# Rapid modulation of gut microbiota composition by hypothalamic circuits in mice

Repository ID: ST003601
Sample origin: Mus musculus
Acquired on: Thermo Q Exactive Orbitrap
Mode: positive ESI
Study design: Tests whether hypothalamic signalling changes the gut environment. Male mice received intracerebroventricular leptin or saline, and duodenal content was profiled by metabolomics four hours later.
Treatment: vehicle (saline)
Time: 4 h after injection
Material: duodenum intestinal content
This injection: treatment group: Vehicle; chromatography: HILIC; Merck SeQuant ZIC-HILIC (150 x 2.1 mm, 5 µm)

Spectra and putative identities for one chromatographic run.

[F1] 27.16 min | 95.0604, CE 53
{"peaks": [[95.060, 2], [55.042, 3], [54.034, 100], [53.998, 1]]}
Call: The ion is C5H7N2+. Estimated probability 1.00.
Annotated peaks: 95.060: C5H7N2+ precursor; 54.034: C3H4N+ (loss of C2H3N)

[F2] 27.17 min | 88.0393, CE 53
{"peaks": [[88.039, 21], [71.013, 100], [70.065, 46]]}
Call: The ion is C3H6NO2+. Estimated probability 0.99.
Annotated peaks: 88.039: C3H6NO2+ precursor; 71.013: C3H3O2+ (loss of NH3)

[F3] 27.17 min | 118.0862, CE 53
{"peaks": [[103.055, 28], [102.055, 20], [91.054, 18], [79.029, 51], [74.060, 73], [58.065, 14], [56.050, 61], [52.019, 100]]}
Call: The ion is C5H12NO2+. Estimated probability 0.99.
Annotated peaks: 102.055: C4H8NO2+ (loss of CH4); 74.060: C3H8NO+ (loss of C2H4O); 58.065: C3H8N+ (loss of C2H4O2); 56.050: C3H6N+ (loss of C2H6O2); 52.019: C3H2N+ (loss of C2H10O2)

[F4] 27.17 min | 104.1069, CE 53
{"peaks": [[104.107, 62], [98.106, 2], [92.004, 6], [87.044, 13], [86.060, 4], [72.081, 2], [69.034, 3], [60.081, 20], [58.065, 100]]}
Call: The ion is C5H14NO+. Likely class: Organonitrogen compounds. Estimated probability 1.00.
Annotated peaks: 104.107: C5H14NO+ precursor; 60.081: C3H10N+ (loss of C2H4O); 58.065: C3H8N+ (loss of C2H6O)

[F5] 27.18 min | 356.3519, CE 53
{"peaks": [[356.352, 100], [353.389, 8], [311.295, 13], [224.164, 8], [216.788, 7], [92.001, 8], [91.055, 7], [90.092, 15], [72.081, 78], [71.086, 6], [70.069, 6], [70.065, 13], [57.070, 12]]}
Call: Likely formula C22H45NO2 ([M+H]+, ion C22H46NO2+). Likely class: Fatty Acyls. Estimated probability 0.96.
Possible structures for C22H45NO2 [M+H]+ (probability): 2-(dimethylamino)ethyl octadecanoate, CCCCCCCCCCCCCCCCCC(=O)OCCN(C)C 0.28; 1-(dimethylamino)ethyl octadecanoate, CCCCCCCCCCCCCCCCCC(=O)OC(C)N(C)C 0.04; other 0.68
Annotated peaks: 356.352: C22H46NO2+ precursor; 311.295: C20H39O2+ (loss of C2H7N); 91.055: C7H7+; 90.092: C4H12NO+; 72.081: C4H10N+; 71.086: C5H11+; 70.065: C4H8N+; 57.070: C4H9+

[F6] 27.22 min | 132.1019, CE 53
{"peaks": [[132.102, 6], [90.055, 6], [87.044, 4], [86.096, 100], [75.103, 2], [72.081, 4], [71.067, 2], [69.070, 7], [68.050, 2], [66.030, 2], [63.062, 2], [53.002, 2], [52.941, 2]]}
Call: Likely formula C6H13NO2 ([M+H]+, ion C6H14NO2+). Estimated probability 0.97.
Possible structures for C6H13NO2 [M+H]+ (probability): 2-(propylamino)propanoic acid, CCCNC(C)C(=O)O 0.10; Leucine, CC(C)CC(N)C(=O)O 0.09; other 0.81
Annotated peaks: 132.102: C6H14NO2+ precursor; 90.055: C3H8NO2+ (loss of C3H6); 87.044: C4H7O2+ (loss of C2H7N); 86.096: C5H12N+ (loss of CH2O2); 72.081: C4H10N+ (loss of C2H4O2); 69.070: C5H9+ (loss of CH5NO2)

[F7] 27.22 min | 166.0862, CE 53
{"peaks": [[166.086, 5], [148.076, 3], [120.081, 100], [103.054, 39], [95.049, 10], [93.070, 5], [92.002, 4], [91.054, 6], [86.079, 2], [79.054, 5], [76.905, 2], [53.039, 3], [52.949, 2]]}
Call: Phenylalanine, C9H11NO2, [M+H]+, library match (level 2). SMILES NC(Cc1ccccc1)C(=O)O. Class: Organic acids and derivatives > Carboxylic acids and derivatives.
Annotated peaks: 166.086: C9H12NO2+ precursor; 120.081: C8H10N+ phenylalanine immonium; 103.054: C8H7+ (loss of CH5NO2); 95.049: C6H7O+ (loss of C3H5NO); 93.070: C7H9+ (*Cc1ccccc1); 91.054: C7H7+ benzyl/tropylium; 79.054: C6H7+ (*c1ccccc1); 53.039: C4H5+ (loss of C5H7NO2)

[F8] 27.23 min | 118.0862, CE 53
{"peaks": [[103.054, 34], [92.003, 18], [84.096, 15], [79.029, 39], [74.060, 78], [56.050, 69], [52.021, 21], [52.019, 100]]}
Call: The ion is C5H12NO2+. Estimated probability 0.99.
Annotated peaks: 74.060: C3H8NO+ (loss of C2H4O); 56.050: C3H6N+ (loss of C2H6O2); 52.019: C3H2N+ (loss of C2H10O2)

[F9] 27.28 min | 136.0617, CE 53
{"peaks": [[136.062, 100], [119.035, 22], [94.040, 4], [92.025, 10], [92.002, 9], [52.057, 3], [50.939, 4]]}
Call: The ion is C5H6N5+. Estimated probability 1.00.
Annotated peaks: 136.062: C5H6N5+ precursor; 119.035: C5H3N4+ (loss of NH3); 94.040: C4H4N3+ (loss of CH2N2); 92.025: C4H2N3+ (loss of CH4N2)

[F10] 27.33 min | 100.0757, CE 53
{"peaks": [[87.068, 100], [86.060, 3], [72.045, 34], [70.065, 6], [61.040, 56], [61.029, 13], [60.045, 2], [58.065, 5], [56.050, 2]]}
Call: The ion is C5H10NO+. Estimated probability 0.90.
Annotated peaks: 72.045: C3H6NO+ (loss of C2H4); 70.065: C4H8N+ (loss of CH2O); 58.065: C3H8N+ (loss of C2H2O)

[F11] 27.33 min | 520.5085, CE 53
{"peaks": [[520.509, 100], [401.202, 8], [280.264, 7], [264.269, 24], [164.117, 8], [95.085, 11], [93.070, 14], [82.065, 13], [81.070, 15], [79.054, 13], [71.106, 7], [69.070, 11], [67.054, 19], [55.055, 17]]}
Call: Level 3: Cer 18:1;O2/16:0 | C34H67NO3 | [M+H-H2O]+.
Annotated peaks: 520.509: C34H66NO2+ precursor; 280.264: C18H34NO+; 264.269: C18H34N+; 95.085: C7H11+; 93.070: C7H9+; 82.065: C5H8N+; 81.070: C6H9+; 79.054: C6H7+; 69.070: C5H9+; 67.054: C5H7+; 55.055: C4H7+

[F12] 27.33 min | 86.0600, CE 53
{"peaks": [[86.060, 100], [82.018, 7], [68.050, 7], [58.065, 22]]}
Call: The ion is C4H8NO+. Estimated probability 0.99.
Annotated peaks: 86.060: C4H8NO+ precursor; 68.050: C4H6N+ (loss of H2O); 58.065: C3H8N+ (loss of CO)

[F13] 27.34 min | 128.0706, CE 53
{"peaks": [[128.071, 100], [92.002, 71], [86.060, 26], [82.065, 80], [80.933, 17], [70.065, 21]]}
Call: The ion is C6H10NO2+. Estimated probability 0.97.
Possible structures for C6H9NO2 [M+H]+ (probability): 2,3,4,5-tetrahydropyridine-2-carboxylic acid, O=C(O)C1CCCC=N1 0.12; 4-Methylene-proline, C=C1CNC(C(=O)O)C1 0.07; other 0.81
Annotated peaks: 128.071: C6H10NO2+ precursor; 86.060: C4H8NO+ (loss of C2H2O); 82.065: C5H8N+ (loss of CH2O2); 70.065: C4H8N+ (loss of C2H2O2)

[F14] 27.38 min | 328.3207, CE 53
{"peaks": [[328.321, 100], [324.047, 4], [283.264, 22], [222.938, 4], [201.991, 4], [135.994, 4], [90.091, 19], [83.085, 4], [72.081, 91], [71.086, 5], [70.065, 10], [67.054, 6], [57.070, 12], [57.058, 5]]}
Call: Likely formula C20H41NO2 ([M+H]+, ion C20H42NO2+). Likely class: Fatty Acyls. Estimated probability 0.96.
Possible structures for C20H41NO2 [M+H]+ (probability): 2-(dimethylamino)ethyl hexadecanoate, CCCCCCCCCCCCCCCC(=O)OCCN(C)C 0.16; 1-(dimethylamino)ethyl hexadecanoate, CCCCCCCCCCCCCCCC(=O)OC(C)N(C)C 0.09; other 0.75
Annotated peaks: 328.321: C20H42NO2+ precursor; 283.264: C18H35O2+ (loss of C2H7N); 90.091: C4H12NO+; 83.085: C6H11+; 72.081: C4H10N+; 71.086: C5H11+; 70.065: C4H8N+; 67.054: C5H7+; 57.070: C4H9+

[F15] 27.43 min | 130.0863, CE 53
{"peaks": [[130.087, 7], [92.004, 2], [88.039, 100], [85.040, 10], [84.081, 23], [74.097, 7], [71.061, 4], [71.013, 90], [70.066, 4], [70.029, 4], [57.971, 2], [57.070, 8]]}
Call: Likely formula C6H11NO2 ([M+H]+, ion C6H12NO2+). Estimated probability 0.95.
Possible structures for C6H11NO2 [M+H]+ (probability): CC(C)NC(=O)C=CO (in silico) 0.09; 3-propoxyprop-2-enamide, CCCOC=CC(N)=O 0.03; 3-hydroxy-N-propylprop-2-enamide, CCCNC(=O)C=CO 0.03; other 0.85
Annotated peaks: 130.087: C6H12NO2+ precursor; 88.039: C3H6NO2+ (loss of C3H6); 84.081: C5H10N+ (loss of CH2O2); 74.097: C4H12N+ (loss of C2O2); 71.013: C3H3O2+ (loss of C3H9N); 57.070: C4H9+ (loss of C2H3NO2)

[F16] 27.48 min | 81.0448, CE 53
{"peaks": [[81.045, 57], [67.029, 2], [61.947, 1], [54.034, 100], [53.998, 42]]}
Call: Likely formula C4H4N2 ([M+H]+, ion C4H5N2+). Estimated probability 0.90.
Possible structures for C4H4N2 [M+H]+ (probability): Pyrimidine, c1cncnc1 0.30; Pyrazine, c1cnccn1 0.17; Succinonitrile, N#CCCC#N 0.09; Pyridazine, c1ccnnc1 0.08; cyclobut-3-ene-1,2-diimine, N=c1ccc1=N 0.06; other 0.30
Annotated peaks: 81.045: C4H5N2+ precursor; 54.034: C3H4N+ (loss of HCN)

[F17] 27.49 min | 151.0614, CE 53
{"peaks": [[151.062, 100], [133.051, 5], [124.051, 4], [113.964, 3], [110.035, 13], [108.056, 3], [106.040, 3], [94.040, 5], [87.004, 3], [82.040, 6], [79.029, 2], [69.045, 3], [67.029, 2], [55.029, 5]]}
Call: The ion is C6H7N4O+. Likely class: Imidazopyrimidines. Estimated probability 1.00.
Annotated peaks: 151.062: C6H7N4O+ precursor; 133.051: C6H5N4+ (loss of H2O); 124.051: C5H6N3O+ (loss of HCN); 110.035: C4H4N3O+ (loss of C2H3N); 108.056: C5H6N3+ (loss of HNCO); 106.040: C5H4N3+ (loss of CH3NO); 94.040: C4H4N3+ (loss of C2H3NO); 82.040: C3H4N3+ (loss of C3H3NO); 79.029: C4H3N2+ (loss of C2H4N2O); 69.045: C3H5N2+ (loss of C3H2N2O); 67.029: C3H3N2+ (loss of C3H4N2O); 55.029: C2H3N2+ (loss of C4H4N2O)

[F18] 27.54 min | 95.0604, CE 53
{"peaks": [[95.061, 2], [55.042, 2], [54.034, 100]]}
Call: The ion is C5H7N2+. Estimated probability 1.00.
Annotated peaks: 95.061: C5H7N2+ precursor; 54.034: C3H4N+ (loss of C2H3N)

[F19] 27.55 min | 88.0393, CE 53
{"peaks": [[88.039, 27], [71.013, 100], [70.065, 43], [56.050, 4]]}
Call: The ion is C3H6NO2+. Estimated probability 1.00.
Annotated peaks: 88.039: C3H6NO2+ precursor; 71.013: C3H3O2+ (loss of NH3)

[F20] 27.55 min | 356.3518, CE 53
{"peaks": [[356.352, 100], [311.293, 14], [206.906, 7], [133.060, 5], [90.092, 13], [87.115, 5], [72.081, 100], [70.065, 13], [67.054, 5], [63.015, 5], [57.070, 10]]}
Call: Likely formula C22H45NO2 ([M+H]+, ion C22H46NO2+). Likely class: Fatty Acyls. Estimated probability 0.98.
Possible structures for C22H45NO2 [M+H]+ (probability): 2-(dimethylamino)ethyl octadecanoate, CCCCCCCCCCCCCCCCCC(=O)OCCN(C)C 0.28; 1-(dimethylamino)ethyl octadecanoate, CCCCCCCCCCCCCCCCCC(=O)OC(C)N(C)C 0.04; other 0.68
Annotated peaks: 356.352: C22H46NO2+ precursor; 90.092: C4H12NO+; 72.081: C4H10N+; 70.065: C4H8N+; 67.054: C5H7+; 57.070: C4H9+

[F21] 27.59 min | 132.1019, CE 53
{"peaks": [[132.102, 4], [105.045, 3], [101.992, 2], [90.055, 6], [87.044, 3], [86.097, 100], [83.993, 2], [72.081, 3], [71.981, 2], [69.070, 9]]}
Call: Likely formula C6H13NO2 ([M+H]+, ion C6H14NO2+). Likely class: Carboxylic acids and derivatives. Estimated probability 0.97.
Possible structures for C6H13NO2 [M+H]+ (probability): 2-(propylamino)propanoic acid, CCCNC(C)C(=O)O 0.10; Leucine, CC(C)CC(N)C(=O)O 0.09; other 0.81
Annotated peaks: 132.102: C6H14NO2+ precursor; 90.055: C3H8NO2+ (loss of C3H6); 86.097: C5H12N+ (loss of CH2O2); 69.070: C5H9+ (loss of CH5NO2)

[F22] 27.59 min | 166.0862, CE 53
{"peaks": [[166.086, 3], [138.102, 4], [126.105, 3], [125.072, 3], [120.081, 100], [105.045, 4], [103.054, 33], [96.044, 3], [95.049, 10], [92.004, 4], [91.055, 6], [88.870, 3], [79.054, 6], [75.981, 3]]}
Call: C9H11NO2, seen as [M+H]+. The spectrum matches Phenylalanine, NC(Cc1ccccc1)C(=O)O (MSI level 2).
Annotated peaks: 166.086: C9H12NO2+ precursor; 120.081: C8H10N+ phenylalanine immonium; 103.054: C8H7+ (loss of CH5NO2); 95.049: C6H7O+ (loss of C3H5NO); 91.055: C7H7+ benzyl/tropylium; 79.054: C6H7+ (*c1ccccc1)

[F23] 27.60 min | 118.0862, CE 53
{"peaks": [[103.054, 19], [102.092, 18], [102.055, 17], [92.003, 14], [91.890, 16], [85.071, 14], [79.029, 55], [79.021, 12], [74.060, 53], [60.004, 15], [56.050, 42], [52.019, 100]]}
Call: The ion is C5H12NO2+. Estimated probability 0.99.
Annotated peaks: 102.055: C4H8NO2+ (loss of CH4); 74.060: C3H8NO+ (loss of C2H4O); 56.050: C3H6N+ (loss of C2H6O2); 52.019: C3H2N+ (loss of C2H10O2)

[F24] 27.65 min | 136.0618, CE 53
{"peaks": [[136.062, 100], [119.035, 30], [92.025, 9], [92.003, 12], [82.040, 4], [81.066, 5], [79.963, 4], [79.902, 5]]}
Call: The ion is C5H6N5+. Likely class: Imidazopyrimidines. Estimated probability 1.00.
Annotated peaks: 136.062: C5H6N5+ precursor; 119.035: C5H3N4+ (loss of NH3); 92.025: C4H2N3+ (loss of CH4N2); 82.040: C3H4N3+ (loss of C2H2N2)

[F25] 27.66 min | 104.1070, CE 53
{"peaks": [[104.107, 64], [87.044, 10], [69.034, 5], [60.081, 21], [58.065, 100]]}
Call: The ion is C5H14NO+. Estimated probability 1.00.
Annotated peaks: 104.107: C5H14NO+ precursor; 60.081: C3H10N+ (loss of C2H4O); 58.065: C3H8N+ (loss of C2H6O)

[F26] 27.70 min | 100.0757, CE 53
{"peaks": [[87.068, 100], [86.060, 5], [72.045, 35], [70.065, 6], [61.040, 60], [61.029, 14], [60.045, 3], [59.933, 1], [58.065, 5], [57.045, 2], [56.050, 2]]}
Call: The ion is C5H10NO+. Estimated probability 0.90.
Annotated peaks: 86.060: C4H8NO+ (loss of CH2); 72.045: C3H6NO+ (loss of C2H4); 70.065: C4H8N+ (loss of CH2O); 58.065: C3H8N+ (loss of C2H2O)

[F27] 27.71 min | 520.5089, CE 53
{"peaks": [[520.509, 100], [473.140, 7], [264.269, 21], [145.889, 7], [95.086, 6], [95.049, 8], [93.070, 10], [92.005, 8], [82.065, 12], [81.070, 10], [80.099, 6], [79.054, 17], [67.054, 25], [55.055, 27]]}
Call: [M+H-H2O]+ of Cer 18:1;O2/16:0, C34H67NO3 (rule-based lipid annotation).
Annotated peaks: 520.509: C34H66NO2+ precursor; 264.269: C18H34N+; 95.086: C7H11+; 95.049: C6H7O+; 93.070: C7H9+; 82.065: C5H8N+; 81.070: C6H9+; 79.054: C6H7+; 67.054: C5H7+; 55.055: C4H7+

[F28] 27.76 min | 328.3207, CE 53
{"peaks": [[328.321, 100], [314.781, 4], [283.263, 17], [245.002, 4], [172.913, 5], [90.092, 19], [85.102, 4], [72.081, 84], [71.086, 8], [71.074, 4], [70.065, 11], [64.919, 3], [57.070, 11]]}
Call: Likely formula C20H41NO2 ([M+H]+, ion C20H42NO2+). Likely class: Fatty Acyls. Estimated probability 0.96.
Possible structures for C20H41NO2 [M+H]+ (probability): 2-(dimethylamino)ethyl hexadecanoate, CCCCCCCCCCCCCCCC(=O)OCCN(C)C 0.16; 1-(dimethylamino)ethyl hexadecanoate, CCCCCCCCCCCCCCCC(=O)OC(C)N(C)C 0.09; other 0.75
Annotated peaks: 328.321: C20H42NO2+ precursor; 283.263: C18H35O2+ (loss of C2H7N); 90.092: C4H12NO+; 85.102: C6H13+; 72.081: C4H10N+; 71.086: C5H11+; 70.065: C4H8N+; 57.070: C4H9+

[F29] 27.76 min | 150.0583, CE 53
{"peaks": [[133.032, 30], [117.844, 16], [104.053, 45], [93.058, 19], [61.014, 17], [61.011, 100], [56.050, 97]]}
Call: No confident match or formula.

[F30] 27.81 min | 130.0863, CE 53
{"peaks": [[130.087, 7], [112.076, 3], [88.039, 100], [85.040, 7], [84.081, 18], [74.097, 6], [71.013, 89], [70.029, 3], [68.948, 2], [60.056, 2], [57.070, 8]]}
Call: Likely formula C6H11NO2 ([M+H]+, ion C6H12NO2+). Estimated probability 0.95.
Possible structures for C6H11NO2 [M+H]+ (probability): CC(C)NC(=O)C=CO (in silico) 0.09; 3-propoxyprop-2-enamide, CCCOC=CC(N)=O 0.03; 3-hydroxy-N-propylprop-2-enamide, CCCNC(=O)C=CO 0.03; other 0.85
Annotated peaks: 130.087: C6H12NO2+ precursor; 88.039: C3H6NO2+ (loss of C3H6); 84.081: C5H10N+ (loss of CH2O2); 74.097: C4H12N+ (loss of C2O2); 71.013: C3H3O2+ (loss of C3H9N); 57.070: C4H9+ (loss of C2H3NO2)

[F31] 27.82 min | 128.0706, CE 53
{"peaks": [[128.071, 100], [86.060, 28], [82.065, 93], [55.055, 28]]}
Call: The ion is C6H10NO2+. Estimated probability 1.00.
Annotated peaks: 128.071: C6H10NO2+ precursor; 86.060: C4H8NO+ (loss of C2H2O); 82.065: C5H8N+ (loss of CH2O2); 55.055: C4H7+ (loss of C2H3NO2)

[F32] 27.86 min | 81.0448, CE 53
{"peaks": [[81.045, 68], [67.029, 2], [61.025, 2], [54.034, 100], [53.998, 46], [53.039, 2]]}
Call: Likely formula C4H4N2 ([M+H]+, ion C4H5N2+). Estimated probability 0.90.
Possible structures for C4H4N2 [M+H]+ (probability): Pyrimidine, c1cncnc1 0.30; Pyrazine, c1cnccn1 0.17; Succinonitrile, N#CCCC#N 0.09; Pyridazine, c1ccnnc1 0.08; cyclobut-3-ene-1,2-diimine, N=c1ccc1=N 0.06; other 0.30
Annotated peaks: 81.045: C4H5N2+ precursor; 54.034: C3H4N+ (loss of HCN)

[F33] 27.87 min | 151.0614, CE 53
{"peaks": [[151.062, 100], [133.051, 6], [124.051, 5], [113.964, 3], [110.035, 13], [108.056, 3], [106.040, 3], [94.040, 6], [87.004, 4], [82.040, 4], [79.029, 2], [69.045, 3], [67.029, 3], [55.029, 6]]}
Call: The ion is C6H7N4O+. Likely class: Imidazopyrimidines. Estimated probability 1.00.
Annotated peaks: 151.062: C6H7N4O+ precursor; 133.051: C6H5N4+ (loss of H2O); 124.051: C5H6N3O+ (loss of HCN); 110.035: C4H4N3O+ (loss of C2H3N); 108.056: C5H6N3+ (loss of HNCO); 106.040: C5H4N3+ (loss of CH3NO); 94.040: C4H4N3+ (loss of C2H3NO); 82.040: C3H4N3+ (loss of C3H3NO); 79.029: C4H3N2+ (loss of C2H4N2O); 69.045: C3H5N2+ (loss of C3H2N2O); 67.029: C3H3N2+ (loss of C3H4N2O); 55.029: C2H3N2+ (loss of C4H4N2O)
